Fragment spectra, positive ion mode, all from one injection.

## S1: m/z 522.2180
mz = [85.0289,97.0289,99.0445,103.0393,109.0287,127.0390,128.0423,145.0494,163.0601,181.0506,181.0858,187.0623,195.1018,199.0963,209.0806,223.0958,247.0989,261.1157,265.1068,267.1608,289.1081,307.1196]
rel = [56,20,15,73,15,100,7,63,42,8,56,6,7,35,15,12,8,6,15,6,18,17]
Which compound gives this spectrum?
Likely formula C22H32O13 ([M+NH4]+, ion C22H36NO13+). RT = 123 s.
Fragment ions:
  m/z 85.0289 C4H5O2+
  m/z 97.0289 C5H5O2+
  m/z 99.0445 C5H7O2+
  m/z 103.0393 C4H7O3+
  m/z 109.0287 C6H5O2+
  m/z 127.0390 C6H7O3+
  m/z 145.0494 C6H9O4+
  m/z 163.0601 C6H11O5+
  m/z 181.0506 C9H9O4+
  m/z 181.0858 C10H13O3+
  m/z 195.1018 C11H15O3+
  m/z 199.0963 C10H15O4+
  m/z 209.0806 C11H13O4+
  m/z 223.0958 C12H15O4+
  m/z 265.1068 C14H17O5+

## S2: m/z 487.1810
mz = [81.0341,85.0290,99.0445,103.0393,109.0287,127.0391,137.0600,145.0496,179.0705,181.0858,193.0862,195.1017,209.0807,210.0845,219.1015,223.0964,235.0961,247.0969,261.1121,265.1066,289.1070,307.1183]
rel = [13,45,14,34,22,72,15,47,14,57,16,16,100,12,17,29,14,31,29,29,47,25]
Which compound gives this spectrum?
Ion formula C22H31O12+; adduct and structure open. RT = 123 s.
Fragment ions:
  m/z 81.0341 C5H5O+
  m/z 85.0290 C4H5O2+
  m/z 99.0445 C5H7O2+
  m/z 103.0393 C4H7O3+
  m/z 109.0287 C6H5O2+
  m/z 127.0391 C6H7O3+
  m/z 137.0600 C8H9O2+
  m/z 145.0496 C6H9O4+
  m/z 179.0705 C10H11O3+
  m/z 181.0858 C10H13O3+
  m/z 193.0862 C11H13O3+
  m/z 195.1017 C11H15O3+
  m/z 209.0807 C11H13O4+
  m/z 219.1015 C13H15O3+
  m/z 223.0964 C12H15O4+
  m/z 235.0961 C13H15O4+
  m/z 247.0969 C14H15O4+
  m/z 261.1121 C15H17O4+
  m/z 265.1066 C14H17O5+
  m/z 289.1070 C16H17O5+
  m/z 307.1183 C16H19O6+

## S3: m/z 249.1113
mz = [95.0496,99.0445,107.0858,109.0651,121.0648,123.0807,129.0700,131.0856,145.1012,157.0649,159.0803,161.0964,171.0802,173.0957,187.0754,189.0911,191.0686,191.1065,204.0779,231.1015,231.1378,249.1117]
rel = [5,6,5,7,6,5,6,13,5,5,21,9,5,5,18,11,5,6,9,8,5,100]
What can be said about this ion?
Ion formula C14H17O4+; adduct and structure open. RT = 124 s.
Fragment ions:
  m/z 95.0496 C6H7O+
  m/z 99.0445 C5H7O2+
  m/z 107.0858 C8H11+
  m/z 109.0651 C7H9O+
  m/z 121.0648 C8H9O+
  m/z 129.0700 C10H9+
  m/z 131.0856 C10H11+
  m/z 145.1012 C11H13+
  m/z 157.0649 C11H9O+
  m/z 159.0803 C11H11O+
  m/z 161.0964 C11H13O+
  m/z 171.0802 C12H11O+
  m/z 173.0957 C12H13O+
  m/z 187.0754 C12H11O2+
  m/z 189.0911 C12H13O2+
  m/z 191.1065 C12H15O2+
  m/z 204.0779 C12H12O3+•
  m/z 231.1015 C14H15O3+
  m/z 249.1117 C14H17O4+ precursor

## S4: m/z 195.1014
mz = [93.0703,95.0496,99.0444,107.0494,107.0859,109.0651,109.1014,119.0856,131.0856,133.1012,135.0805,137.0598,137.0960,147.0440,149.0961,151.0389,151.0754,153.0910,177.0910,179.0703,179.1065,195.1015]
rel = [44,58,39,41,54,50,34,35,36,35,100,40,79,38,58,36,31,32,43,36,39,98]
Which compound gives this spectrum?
Ion formula C11H15O3+; adduct and structure open. RT = 124 s.
Fragment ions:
  m/z 93.0703 C7H9+
  m/z 95.0496 C6H7O+
  m/z 99.0444 C5H7O2+
  m/z 107.0494 C7H7O+
  m/z 107.0859 C8H11+
  m/z 109.0651 C7H9O+
  m/z 109.1014 C8H13+
  m/z 119.0856 C9H11+
  m/z 131.0856 C10H11+
  m/z 137.0598 C8H9O2+
  m/z 137.0960 C9H13O+
  m/z 147.0440 C9H7O2+
  m/z 151.0389 C8H7O3+
  m/z 151.0754 C9H11O2+
  m/z 177.0910 C11H13O2+
  m/z 179.0703 C10H11O3+
  m/z 195.1015 C11H15O3+ precursor

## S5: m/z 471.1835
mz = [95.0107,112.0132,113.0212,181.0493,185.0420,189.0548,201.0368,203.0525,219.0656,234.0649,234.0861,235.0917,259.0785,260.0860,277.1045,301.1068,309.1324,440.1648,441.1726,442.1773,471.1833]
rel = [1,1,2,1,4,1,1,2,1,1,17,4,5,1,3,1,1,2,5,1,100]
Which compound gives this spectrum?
Likely formula C20H32O11 ([M+Na]+, ion C20H32NaO11+). Class: Benzene and substituted derivatives. RT = 124 s.
Candidates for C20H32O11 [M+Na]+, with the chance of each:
  COc1cc(CCCO)cc(OC)c1OC(CO)COC1OC(CO)C(O)C(O)C1O (in silico) 0.19
  COc1cc(OC(CO)COC2OC(CO)C(O)C(O)C2O)c(OC)cc1CCCO 0.13
  something else 0.68
Fragment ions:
  m/z 95.0107 C3H4NaO2+
  m/z 113.0212 C3H6NaO3+
  m/z 181.0493 C9H9O4+
  m/z 185.0420 C6H10NaO5+
  m/z 189.0548 C11H9O3+
  m/z 201.0368 C6H10NaO6+
  m/z 203.0525 C6H12NaO6+
  m/z 219.0656 C12H11O4+
  m/z 234.0861 C11H15NaO4+•
  m/z 259.0785 C9H16NaO7+
  m/z 277.1045 C13H18NaO5+
  m/z 301.1068 C17H17O5+
  m/z 440.1648 C19H29NaO10+•
  m/z 441.1726 C19H30NaO10+
  m/z 471.1833 C20H32NaO11+ precursor

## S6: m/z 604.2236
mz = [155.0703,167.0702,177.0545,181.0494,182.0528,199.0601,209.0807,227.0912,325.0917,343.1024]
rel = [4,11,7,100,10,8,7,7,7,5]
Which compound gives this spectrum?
Likely formula C26H34O15 ([M+NH4]+, ion C26H38NO15+). RT = 125 s.
Candidates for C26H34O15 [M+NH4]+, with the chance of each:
  COc1cc(C(=O)OCC2OC(OC(CO)C(O)c3cc(OC)c(O)c(OC)c3)C(O)C(O)C2O)cc(OC)c1O 0.45
  COc1cc(C(=O)OCC2OC(Oc3c(OC)cc(C(O)C(O)CO)cc3OC)C(O)C(O)C2O)cc(OC)c1O (in silico) 0.10
  something else 0.45
Fragment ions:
  m/z 155.0703 C8H11O3+
  m/z 167.0702 C9H11O3+
  m/z 177.0545 C10H9O3+
  m/z 181.0494 C9H9O4+
  m/z 199.0601 C9H11O5+
  m/z 209.0807 C11H13O4+
  m/z 227.0912 C11H15O5+
  m/z 325.0917 C15H17O8+
  m/z 343.1024 C15H19O9+

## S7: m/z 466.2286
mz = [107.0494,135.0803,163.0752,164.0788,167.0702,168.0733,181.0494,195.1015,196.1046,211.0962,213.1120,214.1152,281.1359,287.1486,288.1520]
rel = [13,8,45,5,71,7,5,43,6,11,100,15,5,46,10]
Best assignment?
Likely formula C20H32O11 ([M+NH4]+, ion C20H36NO11+). RT = 125 s.
Candidates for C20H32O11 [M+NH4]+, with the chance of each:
  COc1cc(CCCO)cc(OC)c1OC(CO)COC1OC(CO)C(O)C(O)C1O (in silico) 0.14
  COc1cc(OC(CO)COC2OC(CO)C(O)C(O)C2O)c(OC)cc1CCCO 0.06
  something else 0.80
Fragment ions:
  m/z 107.0494 C7H7O+
  m/z 163.0752 C10H11O2+
  m/z 167.0702 C9H11O3+
  m/z 181.0494 C9H9O4+
  m/z 195.1015 C11H15O3+
  m/z 211.0962 C11H15O4+
  m/z 213.1120 C11H17O4+
  m/z 287.1486 C14H23O6+

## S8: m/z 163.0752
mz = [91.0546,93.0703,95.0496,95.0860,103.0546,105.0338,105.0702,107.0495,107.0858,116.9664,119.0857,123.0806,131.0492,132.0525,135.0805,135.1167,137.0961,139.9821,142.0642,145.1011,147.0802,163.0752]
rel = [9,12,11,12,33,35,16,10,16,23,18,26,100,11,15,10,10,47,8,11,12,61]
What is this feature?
Ion formula C10H11O2+; adduct and structure open. RT = 125 s.
Fragment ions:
  m/z 91.0546 C7H7+
  m/z 93.0703 C7H9+
  m/z 95.0496 C6H7O+
  m/z 103.0546 C8H7+
  m/z 105.0338 C7H5O+
  m/z 105.0702 C8H9+
  m/z 107.0495 C7H7O+
  m/z 107.0858 C8H11+
  m/z 119.0857 C9H11+
  m/z 131.0492 C9H7O+
  m/z 163.0752 C10H11O2+ precursor

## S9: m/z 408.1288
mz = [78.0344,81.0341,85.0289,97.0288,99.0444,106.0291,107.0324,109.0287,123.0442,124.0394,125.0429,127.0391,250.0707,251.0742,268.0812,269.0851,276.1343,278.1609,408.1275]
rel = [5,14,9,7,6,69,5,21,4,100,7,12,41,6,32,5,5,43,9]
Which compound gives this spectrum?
Likely formula C19H21NO9 ([M+H]+, ion C19H22NO9+). RT = 125 s.
Candidates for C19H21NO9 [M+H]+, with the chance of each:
  COc1cc(O)ccc1OC1OC(COC(=O)c2cccnc2)C(O)C(O)C1O (in silico) 0.07
  COc1cc(OC2OC(COC(=O)c3cccnc3)C(O)C(O)C2O)ccc1O (in silico) 0.03
  something else 0.90
Fragment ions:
  m/z 78.0344 C5H4N+
  m/z 81.0341 C5H5O+
  m/z 85.0289 C4H5O2+
  m/z 97.0288 C5H5O2+
  m/z 99.0444 C5H7O2+
  m/z 106.0291 C6H4NO+
  m/z 109.0287 C6H5O2+
  m/z 123.0442 C7H7O2+
  m/z 124.0394 C6H6NO2+
  m/z 127.0391 C6H7O3+
  m/z 250.0707 C12H12NO5+
  m/z 268.0812 C12H14NO6+
  m/z 408.1275 C19H22NO9+ precursor

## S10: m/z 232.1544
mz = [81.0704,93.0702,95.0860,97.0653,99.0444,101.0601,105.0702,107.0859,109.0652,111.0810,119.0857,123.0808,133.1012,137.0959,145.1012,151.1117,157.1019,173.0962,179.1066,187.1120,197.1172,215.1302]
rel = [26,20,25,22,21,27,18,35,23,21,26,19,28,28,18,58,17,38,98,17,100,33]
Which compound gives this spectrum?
Ion formula C11H22NO4+; adduct and structure open. RT = 127 s.
Fragment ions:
  m/z 81.0704 C6H9+
  m/z 93.0702 C7H9+
  m/z 95.0860 C7H11+
  m/z 97.0653 C6H9O+
  m/z 99.0444 C5H7O2+
  m/z 101.0601 C5H9O2+
  m/z 105.0702 C8H9+
  m/z 107.0859 C8H11+
  m/z 109.0652 C7H9O+
  m/z 111.0810 C7H11O+
  m/z 119.0857 C9H11+
  m/z 137.0959 C9H13O+
  m/z 151.1117 C10H15O+
  m/z 179.1066 C11H15O2+
  m/z 197.1172 C11H17O3+

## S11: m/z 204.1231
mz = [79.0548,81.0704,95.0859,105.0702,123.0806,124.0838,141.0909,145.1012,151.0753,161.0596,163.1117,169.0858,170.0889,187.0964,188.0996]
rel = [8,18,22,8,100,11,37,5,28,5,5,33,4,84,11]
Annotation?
Ion formula C9H18NO4+; adduct and structure open. RT = 127 s.
Fragment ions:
  m/z 79.0548 C6H7+
  m/z 81.0704 C6H9+
  m/z 95.0859 C7H11+
  m/z 105.0702 C8H9+
  m/z 141.0909 C8H13O2+
  m/z 151.0753 C9H11O2+
  m/z 169.0858 C9H13O3+
  m/z 187.0964 C9H15O4+

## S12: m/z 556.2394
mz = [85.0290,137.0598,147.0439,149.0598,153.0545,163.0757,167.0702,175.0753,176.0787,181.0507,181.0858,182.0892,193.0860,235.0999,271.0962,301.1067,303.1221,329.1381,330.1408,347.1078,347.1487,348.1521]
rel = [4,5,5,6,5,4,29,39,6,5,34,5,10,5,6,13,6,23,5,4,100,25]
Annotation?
Likely formula C26H34O12 ([M+NH4]+, ion C26H38NO12+). Class: 2-arylbenzofuran flavonoids. RT = 128 s.
Fragment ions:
  m/z 85.0290 C4H5O2+
  m/z 137.0598 C8H9O2+
  m/z 147.0439 C9H7O2+
  m/z 149.0598 C9H9O2+
  m/z 153.0545 C8H9O3+
  m/z 163.0757 C10H11O2+
  m/z 167.0702 C9H11O3+
  m/z 175.0753 C11H11O2+
  m/z 181.0858 C10H13O3+
  m/z 193.0860 C11H13O3+
  m/z 271.0962 C16H15O4+
  m/z 301.1067 C17H17O5+
  m/z 303.1221 C17H19O5+
  m/z 329.1381 C19H21O5+
  m/z 347.1487 C19H23O6+

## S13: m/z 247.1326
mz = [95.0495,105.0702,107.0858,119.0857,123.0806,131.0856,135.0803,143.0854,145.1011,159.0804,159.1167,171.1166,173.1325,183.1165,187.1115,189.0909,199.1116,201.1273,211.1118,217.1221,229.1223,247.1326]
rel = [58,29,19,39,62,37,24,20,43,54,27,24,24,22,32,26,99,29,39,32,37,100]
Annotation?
Ion formula C15H19O3+; adduct and structure open. RT = 128 s.
Fragment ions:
  m/z 95.0495 C6H7O+
  m/z 105.0702 C8H9+
  m/z 107.0858 C8H11+
  m/z 119.0857 C9H11+
  m/z 131.0856 C10H11+
  m/z 143.0854 C11H11+
  m/z 145.1011 C11H13+
  m/z 159.0804 C11H11O+
  m/z 159.1167 C12H15+
  m/z 171.1166 C13H15+
  m/z 173.1325 C13H17+
  m/z 183.1165 C14H15+
  m/z 187.1115 C13H15O+
  m/z 189.0909 C12H13O2+
  m/z 199.1116 C14H15O+
  m/z 201.1273 C14H17O+
  m/z 211.1118 C15H15O+
  m/z 217.1221 C14H17O2+
  m/z 229.1223 C15H17O2+
  m/z 247.1326 C15H19O3+ precursor

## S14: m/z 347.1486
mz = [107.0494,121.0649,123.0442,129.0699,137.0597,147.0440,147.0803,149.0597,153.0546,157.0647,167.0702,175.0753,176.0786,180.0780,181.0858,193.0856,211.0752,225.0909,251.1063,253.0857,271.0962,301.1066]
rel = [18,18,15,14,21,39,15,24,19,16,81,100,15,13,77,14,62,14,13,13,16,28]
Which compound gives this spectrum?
Ion formula C19H23O6+; adduct and structure open. RT = 128 s.
Fragment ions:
  m/z 107.0494 C7H7O+
  m/z 121.0649 C8H9O+
  m/z 123.0442 C7H7O2+
  m/z 129.0699 C10H9+
  m/z 137.0597 C8H9O2+
  m/z 147.0440 C9H7O2+
  m/z 147.0803 C10H11O+
  m/z 149.0597 C9H9O2+
  m/z 153.0546 C8H9O3+
  m/z 157.0647 C11H9O+
  m/z 167.0702 C9H11O3+
  m/z 175.0753 C11H11O2+
  m/z 180.0780 C10H12O3+•
  m/z 181.0858 C10H13O3+
  m/z 193.0856 C11H13O3+
  m/z 211.0752 C14H11O2+
  m/z 225.0909 C15H13O2+
  m/z 251.1063 C17H15O2+
  m/z 253.0857 C16H13O3+
  m/z 271.0962 C16H15O4+
  m/z 301.1066 C17H17O5+

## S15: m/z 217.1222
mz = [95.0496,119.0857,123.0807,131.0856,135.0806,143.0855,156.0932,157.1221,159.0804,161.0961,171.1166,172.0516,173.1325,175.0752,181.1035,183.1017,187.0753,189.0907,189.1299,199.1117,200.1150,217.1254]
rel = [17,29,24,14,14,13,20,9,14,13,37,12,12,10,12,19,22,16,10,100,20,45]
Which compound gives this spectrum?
Ion formula C14H17O2+; adduct and structure open. RT = 129 s.
Fragment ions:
  m/z 95.0496 C6H7O+
  m/z 119.0857 C9H11+
  m/z 131.0856 C10H11+
  m/z 143.0855 C11H11+
  m/z 156.0932 C12H12+•
  m/z 159.0804 C11H11O+
  m/z 161.0961 C11H13O+
  m/z 171.1166 C13H15+
  m/z 173.1325 C13H17+
  m/z 175.0752 C11H11O2+
  m/z 187.0753 C12H11O2+
  m/z 189.0907 C12H13O2+
  m/z 199.1117 C14H15O+

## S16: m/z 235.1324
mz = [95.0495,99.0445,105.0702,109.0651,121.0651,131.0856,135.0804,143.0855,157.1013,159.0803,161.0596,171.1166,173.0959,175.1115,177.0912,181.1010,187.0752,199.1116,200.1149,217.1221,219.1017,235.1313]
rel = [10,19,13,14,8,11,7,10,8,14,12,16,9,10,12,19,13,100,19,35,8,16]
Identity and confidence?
Ion formula C14H19O3+; adduct and structure open. RT = 129 s.
Fragment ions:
  m/z 95.0495 C6H7O+
  m/z 99.0445 C5H7O2+
  m/z 105.0702 C8H9+
  m/z 109.0651 C7H9O+
  m/z 121.0651 C8H9O+
  m/z 131.0856 C10H11+
  m/z 143.0855 C11H11+
  m/z 157.1013 C12H13+
  m/z 159.0803 C11H11O+
  m/z 161.0596 C10H9O2+
  m/z 171.1166 C13H15+
  m/z 173.0959 C12H13O+
  m/z 175.1115 C12H15O+
  m/z 177.0912 C11H13O2+
  m/z 181.1010 C14H13+
  m/z 187.0752 C12H11O2+
  m/z 199.1116 C14H15O+
  m/z 217.1221 C14H17O2+
  m/z 219.1017 C13H15O3+
  m/z 235.1313 C14H19O3+ precursor

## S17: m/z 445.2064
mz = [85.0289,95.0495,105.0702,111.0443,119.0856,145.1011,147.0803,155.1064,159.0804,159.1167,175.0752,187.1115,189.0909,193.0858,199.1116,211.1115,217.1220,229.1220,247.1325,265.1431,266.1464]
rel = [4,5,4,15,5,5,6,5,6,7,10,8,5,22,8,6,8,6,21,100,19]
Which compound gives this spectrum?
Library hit: CC(C=CC1(O)C2(C)COC1(C)CC(OC1OC(CO)C(O)C(O)C1O)C2)=CC(=O)O; C21H32O10; [M+H]+. Regioisomers cannot be ruled out by MS2. RT = 129 s.
Fragment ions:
  m/z 85.0289 C4H5O2+
  m/z 95.0495 C6H7O+
  m/z 105.0702 C8H9+
  m/z 111.0443 C6H7O2+
  m/z 119.0856 C9H11+
  m/z 145.1011 C11H13+
  m/z 147.0803 C10H11O+
  m/z 159.0804 C11H11O+
  m/z 159.1167 C12H15+
  m/z 175.0752 C11H11O2+
  m/z 187.1115 C13H15O+
  m/z 189.0909 C12H13O2+
  m/z 193.0858 C11H13O3+
  m/z 199.1116 C14H15O+
  m/z 211.1115 C15H15O+
  m/z 217.1220 C14H17O2+
  m/z 229.1220 C15H17O2+
  m/z 247.1325 C15H19O3+
  m/z 265.1431 C15H21O4+

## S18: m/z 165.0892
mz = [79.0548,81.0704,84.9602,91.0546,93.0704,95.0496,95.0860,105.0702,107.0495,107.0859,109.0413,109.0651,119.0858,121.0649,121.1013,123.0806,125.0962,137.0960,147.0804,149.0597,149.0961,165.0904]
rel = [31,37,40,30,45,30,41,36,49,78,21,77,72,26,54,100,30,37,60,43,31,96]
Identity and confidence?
Ion formula C10H13O2+; adduct and structure open. RT = 131 s.
Fragment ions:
  m/z 79.0548 C6H7+
  m/z 81.0704 C6H9+
  m/z 91.0546 C7H7+
  m/z 93.0704 C7H9+
  m/z 95.0496 C6H7O+
  m/z 95.0860 C7H11+
  m/z 105.0702 C8H9+
  m/z 107.0495 C7H7O+
  m/z 107.0859 C8H11+
  m/z 109.0651 C7H9O+
  m/z 119.0858 C9H11+
  m/z 121.0649 C8H9O+
  m/z 137.0960 C9H13O+
  m/z 147.0804 C10H11O+
  m/z 149.0597 C9H9O2+
  m/z 165.0904 C10H13O2+ precursor

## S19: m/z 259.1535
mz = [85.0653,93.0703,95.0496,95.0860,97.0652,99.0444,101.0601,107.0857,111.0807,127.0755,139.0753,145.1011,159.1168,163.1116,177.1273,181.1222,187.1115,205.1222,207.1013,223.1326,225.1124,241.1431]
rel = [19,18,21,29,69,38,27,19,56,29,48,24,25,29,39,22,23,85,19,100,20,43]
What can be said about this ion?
Ion formula C13H23O5+; adduct and structure open. RT = 131 s.
Fragment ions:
  m/z 85.0653 C5H9O+
  m/z 93.0703 C7H9+
  m/z 95.0496 C6H7O+
  m/z 95.0860 C7H11+
  m/z 97.0652 C6H9O+
  m/z 99.0444 C5H7O2+
  m/z 101.0601 C5H9O2+
  m/z 107.0857 C8H11+
  m/z 111.0807 C7H11O+
  m/z 127.0755 C7H11O2+
  m/z 139.0753 C8H11O2+
  m/z 145.1011 C11H13+
  m/z 159.1168 C12H15+
  m/z 163.1116 C11H15O+
  m/z 177.1273 C12H17O+
  m/z 181.1222 C11H17O2+
  m/z 187.1115 C13H15O+
  m/z 205.1222 C13H17O2+
  m/z 207.1013 C12H15O3+
  m/z 223.1326 C13H19O3+
  m/z 225.1124 C12H17O4+
  m/z 241.1431 C13H21O4+

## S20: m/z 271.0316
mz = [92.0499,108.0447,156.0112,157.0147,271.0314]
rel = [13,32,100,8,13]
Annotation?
[M+H]+, C9H10N4O2S2, Cc1nnc(NS(=O)(=O)c2ccc(N)cc2)s1, sulfamethizole [level 2]. RT = 132 s.
Fragment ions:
  m/z 92.0499 C6H6N+ from *c1ccc(N)cc1
  m/z 108.0447 C6H6NO+
  m/z 156.0112 C6H6NO2S+ from *S(=O)(=O)c1ccc(N)cc1
  m/z 271.0314 C9H11N4O2S2+ precursor

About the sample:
Listed for the study as a whole: Homo sapiens, environmental samples
Acquired on: Orbitrap (Q-Exactive)
Study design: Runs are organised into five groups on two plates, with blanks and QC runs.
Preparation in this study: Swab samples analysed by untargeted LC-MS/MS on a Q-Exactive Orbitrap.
Material: swab
MassIVE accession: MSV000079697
